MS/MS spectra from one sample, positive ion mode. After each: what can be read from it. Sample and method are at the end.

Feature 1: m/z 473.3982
(121.1008, 10)
(123.1160, 5) "C9H15+"
(149.1314, 5) "C11H17+"
(161.1317, 12)
(163.1472, 4) "C12H19+"
(175.1471, 6) "C13H19+"
(179.1420, 5) "C12H19O+"
(187.1467, 4) "C14H19+"
(205.1574, 11) "C14H21O+"
(317.2825, 7) "C22H37O+"
(319.2617, 10) "C21H35O2+"
(409.3812, 6) "C30H49+ loss of CH2O2 + H2O"
(427.3919, 13) "C30H51O+ loss of CH2O2"
(437.3761, 39) "C31H49O+ loss of 2 H2O"
(438.3817, 9)
(455.3863, 100) "C31H51O2+ loss of H2O"
(456.3884, 19)
(473.3971, 47) "C31H53O3+ (precursor)"
Result: C31H53O3+; most likely C31H52O3 as [M+H]+. No structure assigned. Confidence 0.83. Retention time: 11.4 min.

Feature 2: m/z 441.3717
(147.1181, 14)
(149.1320, 16) "C11H17+"
(161.1297, 19)
(163.1473, 18) "C12H19+"
(177.1628, 73) "C13H21+"
(189.1620, 29) "C14H21+"
(191.1790, 37) "C14H23+"
(201.1635, 19) "C15H21+"
(203.1776, 38) "C15H23+"
(207.1755, 12)
(215.1805, 12)
(217.1954, 21)
(233.1866, 12)
(405.3481, 15) "C30H45+ loss of 2 H2O"
(411.3602, 24) "C29H47O+ loss of CH2O"
(423.3578, 100) "C30H47O+ loss of H2O"
(424.3634, 23)
(441.3701, 72) "C30H49O2+ (precursor)"
Result: Composition C30H49O2+; not identified further. Class: Prenol lipids. Confidence 1.00. Retention time: 11.4 min.

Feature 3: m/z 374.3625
(125.0947, 13) "C8H13O+"
(135.1180, 11)
(139.1111, 14) "C9H15O+"
(149.1321, 15) "C11H17+"
(153.1280, 19)
(167.1428, 15) "C11H19O+"
(171.1361, 12) "C10H19O2+"
(181.1569, 14) "C12H21O+"
(185.1524, 11) "C11H21O2+"
(195.1723, 16) "C13H23O+"
(199.1697, 14)
(209.1876, 15)
(213.1844, 13)
(237.2190, 11)
(303.3027, 32) "C22H39+ loss of H9NO3"
(321.3143, 100) "C22H41O+ loss of 2 H2O + NH3"
(322.3146, 12)
(339.3250, 81) "C22H43O2+ loss of H2O + NH3"
Result: C22H48NO3+; most likely C22H44O3 as [M+NH4]+. No structure assigned. Confidence 0.92. Retention time: 11.6 min.

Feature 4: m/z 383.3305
(95.0855, 23) "C7H11+"
(107.0863, 12)
(119.0859, 25)
(121.1007, 28)
(133.1006, 17) "C10H13+"
(135.1156, 11) "C10H15+"
(147.1171, 15)
(149.1324, 21) "C11H17+"
(159.1160, 12) "C12H15+"
(161.1322, 46)
(163.1476, 20) "C12H19+"
(175.1472, 37) "C13H19+"
(177.1608, 12)
(189.1637, 15)
(191.1781, 91) "C14H23+"
(203.1786, 25) "C15H23+"
(365.3189, 24) "C27H41+ loss of H2O"
(383.3272, 100) "C27H43O+ (precursor)"
Result: Composition C27H43O+; not identified further. Confidence 0.99. Retention time: 11.7 min.

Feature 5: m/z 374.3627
(139.1108, 13) "C9H15O+"
(149.1312, 12) "C11H17+"
(153.1271, 15) "C10H17O+"
(157.1216, 13) "C9H17O2+"
(167.1421, 13) "C11H19O+"
(181.1583, 15) "C12H21O+"
(185.1527, 14) "C11H21O2+"
(195.1725, 14) "C13H23O+"
(199.1672, 12) "C12H23O2+"
(213.1824, 15)
(227.1971, 14)
(241.2158, 12)
(255.2312, 13)
(303.3030, 31) "C22H39+ loss of H9NO3"
(321.3132, 100) "C22H41O+ loss of 2 H2O + NH3"
(322.3149, 12)
(339.3238, 81) "C22H43O2+ loss of H2O + NH3"
(340.3273, 14)
Result: C22H48NO3+; most likely C22H44O3 as [M+NH4]+. No structure assigned. Confidence 0.92. Retention time: 11.7 min.

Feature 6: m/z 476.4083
(95.0872, 15)
(109.1008, 29) "C8H13+"
(135.1175, 13)
(149.1310, 14) "C11H17+"
(161.1320, 14)
(175.1456, 13)
(189.1623, 17) "C14H21+"
(191.1770, 34)
(201.1604, 14)
(217.1944, 23) "C16H25+"
(219.1749, 13)
(299.2709, 16) "C22H35+"
(343.2948, 14)
(423.3577, 23) "C30H47O+ loss of 2 H2O + NH3"
(425.3770, 25)
(441.3724, 53)
(459.3783, 100) "C30H51O3+ loss of NH3"
(476.4088, 42) "C30H54NO3+ (precursor)"
Result: C30H54NO3+; most likely C30H50O3 as [M+NH4]+. No structure assigned. Confidence 0.95. Retention time: 11.7 min.

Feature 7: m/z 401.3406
(95.0851, 12) "C7H11+"
(121.1004, 15)
(135.1145, 12)
(147.1176, 17)
(149.1316, 18) "C11H17+"
(159.1153, 12) "C12H15+"
(161.1315, 29)
(163.1469, 26) "C12H19+"
(175.1463, 37) "C13H19+"
(189.1641, 31)
(191.1786, 63) "C14H23+"
(193.1598, 25)
(203.1777, 17) "C15H23+"
(207.1709, 43)
(365.3186, 25) "C27H41+ loss of 2 H2O"
(383.3289, 100) "C27H43O+ loss of H2O"
(384.3301, 17)
(401.3389, 56) "C27H45O2+ (precursor)"
Result: Composition C27H45O2+; not identified further. Confidence 1.00. Retention time: 11.7 min.

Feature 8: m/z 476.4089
(95.0850, 19) "C7H11+"
(107.0843, 14) "C8H11+"
(109.1005, 23) "C8H13+"
(125.0968, 22)
(135.1153, 23) "C10H15+"
(149.1328, 19)
(161.1326, 21)
(163.1465, 22) "C12H19+"
(179.1438, 15)
(189.1631, 17) "C14H21+"
(191.1786, 100) "C14H23+"
(203.1781, 29) "C15H23+"
(217.1953, 27)
(299.2708, 77) "C22H35+"
(317.2814, 28) "C22H37O+"
(441.3691, 38) "C30H49O2+ loss of H2O + NH3"
(459.3808, 21) "C30H51O3+ loss of NH3"
(476.4041, 23) "C30H54NO3+ (precursor)"
Result: C30H54NO3+; most likely C30H50O3 as [M+NH4]+. No structure assigned. Confidence 0.95. Retention time: 11.8 min.

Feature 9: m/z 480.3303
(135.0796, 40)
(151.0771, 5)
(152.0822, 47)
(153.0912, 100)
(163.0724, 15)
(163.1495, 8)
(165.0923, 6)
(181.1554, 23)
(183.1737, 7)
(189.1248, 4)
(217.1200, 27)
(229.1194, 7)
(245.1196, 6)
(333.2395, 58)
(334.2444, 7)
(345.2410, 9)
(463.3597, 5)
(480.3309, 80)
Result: No annotation. Retention time: 11.8 min.

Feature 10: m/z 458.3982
(135.1157, 12) "C10H15+"
(147.1171, 13)
(161.1338, 13)
(175.1461, 10) "C13H19+"
(177.1618, 11) "C13H21+"
(189.1631, 12) "C14H21+"
(191.1809, 12)
(201.1617, 11) "C15H21+"
(203.1783, 21) "C15H23+"
(217.1913, 14)
(233.1893, 9) "C16H25O+"
(383.3317, 16)
(405.3481, 13) "C30H45+ loss of 2 H2O + NH3"
(423.3584, 48) "C30H47O+ loss of H2O + NH3"
(424.3765, 11)
(441.3697, 100) "C30H49O2+ loss of NH3"
(442.3714, 13)
(458.3981, 45) "C30H52NO2+ (precursor)"
Result: C30H52NO2+; most likely C30H48O2 as [M+NH4]+. No structure assigned. Class: Prenol lipids. Confidence 0.92. Retention time: 12.0 min.

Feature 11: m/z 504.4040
(121.0997, 6)
(123.1152, 8) "C9H15+"
(149.1318, 9) "C11H17+"
(161.1305, 20)
(163.1503, 6)
(217.1923, 14)
(223.1297, 13)
(255.2072, 8)
(273.2197, 13) "C19H29O+"
(291.2268, 10)
(399.2850, 6)
(441.3678, 12)
(443.3492, 14) "C29H47O3+ loss of C2H7NO"
(451.3549, 14) "C31H47O2+ loss of 2 H2O + NH3"
(469.3639, 100) "C31H49O3+ loss of H2O + NH3"
(470.3673, 25)
(487.3732, 49) "C31H51O4+ loss of NH3"
(488.3772, 7)
Result: C31H54NO4+; most likely C31H50O4 as [M+NH4]+. No structure assigned. Confidence 0.90. Retention time: 12.0 min.

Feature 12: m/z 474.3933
(137.1307, 9) "C10H17+"
(175.1459, 9)
(177.1615, 11)
(187.1458, 9)
(189.1625, 10) "C14H21+"
(191.1784, 10) "C14H23+"
(215.1786, 17) "C16H23+"
(219.1741, 13)
(233.1873, 12)
(237.1834, 13) "C15H25O2+"
(283.2421, 10)
(421.3397, 20)
(429.3675, 10)
(439.3527, 100) "C30H47O2+ loss of H2O + NH3"
(440.3550, 16)
(457.3652, 88) "C30H49O3+ loss of NH3"
(458.3676, 17)
(474.3869, 14) "C30H52NO3+ (precursor)"
Result: Composition C30H52NO3+; not identified further. Another ion of the same compound would help confirm this. Confidence 0.91. Retention time: 12.0 min.

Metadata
Organism: Euphorbia acanthothamnos
MS platform: maXis
Run details: method: LC-MS/MS reverse phase C18, ESI positive, qTOF maXis II; setting: botanical garden greenhouse; material: whole plant, pooled specimens; extract: ethyl acetate then acetonitrile
Project: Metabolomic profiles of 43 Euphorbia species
